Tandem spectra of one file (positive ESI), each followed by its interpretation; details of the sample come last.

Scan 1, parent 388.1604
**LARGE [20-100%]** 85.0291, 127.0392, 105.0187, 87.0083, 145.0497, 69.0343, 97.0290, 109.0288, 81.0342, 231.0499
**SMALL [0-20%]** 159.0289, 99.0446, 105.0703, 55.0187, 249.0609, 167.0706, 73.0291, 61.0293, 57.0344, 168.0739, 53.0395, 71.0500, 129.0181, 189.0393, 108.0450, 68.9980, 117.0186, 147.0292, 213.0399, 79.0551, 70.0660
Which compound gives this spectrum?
Ion C17H26NO9+, likely [M+NH4]+ of C17H22O9; structure open. Collision energy 27.5.
Ranked candidates for C17H22O9 [M+NH4]+: O=C(O)CC(=O)OCC1OC(OCCc2ccccc2)C(O)C(O)C1O (in silico) (0.15); none of these (0.85)
Peak assignments: 53.0395 = C4H5+; 55.0187 = C3H3O+; 57.0344 = C3H5O+; 61.0293 = C2H5O2+; 69.0343 = C4H5O+; 71.0500 = C4H7O+; 73.0291 = C3H5O2+; 81.0342 = C5H5O+; 85.0291 = C4H5O2+; 87.0083 = C3H3O3+; 97.0290 = C5H5O2+; 99.0446 = C5H7O2+; 105.0187 = C3H5O4+; 105.0703 = C8H9+; 109.0288 = C6H5O2+; 127.0392 = C6H7O3+; 129.0181 = C5H5O4+; 145.0497 = C6H9O4+; 159.0289 = C6H7O5+; 167.0706 = C9H11O3+; 189.0393 = C7H9O6+ (C10H17NO3 lost); 231.0499 = C9H11O7+ (C8H15NO2 lost); 249.0609 = C9H13O8+ (C8H13NO lost)

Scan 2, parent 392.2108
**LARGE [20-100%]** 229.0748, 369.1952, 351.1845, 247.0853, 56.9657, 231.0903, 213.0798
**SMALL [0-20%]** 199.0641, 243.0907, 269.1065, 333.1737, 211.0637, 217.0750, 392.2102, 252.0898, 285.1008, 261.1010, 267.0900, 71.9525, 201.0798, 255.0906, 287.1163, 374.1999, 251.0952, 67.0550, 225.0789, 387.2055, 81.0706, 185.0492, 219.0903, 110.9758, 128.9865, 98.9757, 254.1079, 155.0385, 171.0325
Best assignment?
Unassigned. Collision energy 27.5.

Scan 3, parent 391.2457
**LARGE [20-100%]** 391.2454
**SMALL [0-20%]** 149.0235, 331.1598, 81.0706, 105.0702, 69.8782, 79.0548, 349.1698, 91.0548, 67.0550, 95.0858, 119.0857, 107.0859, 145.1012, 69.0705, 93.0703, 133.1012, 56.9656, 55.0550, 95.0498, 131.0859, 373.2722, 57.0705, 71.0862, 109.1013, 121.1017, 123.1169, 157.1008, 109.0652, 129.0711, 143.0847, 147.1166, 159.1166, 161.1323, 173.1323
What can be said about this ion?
Ion C21H36NaO5+, likely [M+Na]+ of C21H36O5; structure open. Collision energy 27.5.
Ranked candidates for C21H36O5 [M+Na]+: CCCCCC(O)C=CC1C(O)CC2CC(CCOCC(=O)OC)CC21 (0.07); CCCCCC(O)C=CC1C(O)CC(O)C1CC=CCCCC(=O)OC (0.06); none of these (0.87)
Peak assignments: 55.0550 = C4H7+; 57.0705 = C4H9+; 67.0550 = C5H7+; 69.0705 = C5H9+; 71.0862 = C5H11+; 79.0548 = C6H7+; 81.0706 = C6H9+; 91.0548 = C7H7+; 93.0703 = C7H9+; 95.0498 = C6H7O+; 95.0858 = C7H11+; 105.0702 = C8H9+; 107.0859 = C8H11+; 109.0652 = C7H9O+; 109.1013 = C8H13+; 119.0857 = C9H11+; 121.1017 = C9H13+; 123.1169 = C9H15+; 129.0711 = C10H9+; 131.0859 = C10H11+; 133.1012 = C10H13+; 145.1012 = C11H13+; 147.1166 = C11H15+; 149.0235 = C8H5O3+; 157.1008 = C12H13+; 159.1166 = C12H15+; 161.1323 = C12H17+; 173.1323 = C13H17+; 391.2454 = C21H36NaO5+ (precursor)

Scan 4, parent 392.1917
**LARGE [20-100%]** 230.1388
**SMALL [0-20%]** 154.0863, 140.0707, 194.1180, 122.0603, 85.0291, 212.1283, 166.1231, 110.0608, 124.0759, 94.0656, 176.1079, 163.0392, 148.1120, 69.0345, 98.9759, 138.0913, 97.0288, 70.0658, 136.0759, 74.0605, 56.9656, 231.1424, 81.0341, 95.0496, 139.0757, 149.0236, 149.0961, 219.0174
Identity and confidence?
Ion C17H30NO9+, likely [M+H]+ of C17H29NO9; structure open. Collision energy 27.5.
Peak assignments: 85.0291 = C4H5O2+; 94.0656 = C6H8N+; 110.0608 = C6H8NO+; 122.0603 = C7H8NO+; 124.0759 = C7H10NO+; 140.0707 = C7H10NO2+; 154.0863 = C8H12NO2+; 166.1231 = C10H16NO+; 194.1180 = C11H16NO2+ (C6H14O7 lost); 212.1283 = C11H18NO3+ (C6H12O6 lost); 230.1388 = C11H20NO4+ (C6H10O5 lost)

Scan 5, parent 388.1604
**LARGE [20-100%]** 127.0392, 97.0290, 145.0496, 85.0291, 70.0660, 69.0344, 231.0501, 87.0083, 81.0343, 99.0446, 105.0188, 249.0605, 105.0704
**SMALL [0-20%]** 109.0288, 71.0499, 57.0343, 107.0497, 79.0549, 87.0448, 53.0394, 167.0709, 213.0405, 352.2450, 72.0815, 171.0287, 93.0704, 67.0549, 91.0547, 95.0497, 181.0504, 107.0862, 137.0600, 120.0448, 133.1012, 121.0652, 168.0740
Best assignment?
Composition C17H26NO9+; not identified further. Likely class: Organooxygen compounds. Collision energy 27.5.
Peak assignments: 53.0394 = C4H5+; 57.0343 = C3H5O+; 69.0344 = C4H5O+; 71.0499 = C4H7O+; 79.0549 = C6H7+; 81.0343 = C5H5O+; 85.0291 = C4H5O2+; 87.0083 = C3H3O3+; 87.0448 = C4H7O2+; 97.0290 = C5H5O2+; 99.0446 = C5H7O2+; 105.0188 = C3H5O4+; 105.0704 = C8H9+; 107.0497 = C7H7O+; 109.0288 = C6H5O2+; 127.0392 = C6H7O3+; 145.0496 = C6H9O4+; 167.0709 = C9H11O3+; 213.0405 = C9H9O6+ (C8H17NO3 lost); 231.0501 = C9H11O7+ (C8H15NO2 lost); 249.0605 = C9H13O8+ (C8H13NO lost)

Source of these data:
Study organism: Phyllostachys edulis
Acquired on: Q Exactive
Dataset: Reference metabolome of Phyllostachys edulis, several tissues, redundant spectra removed
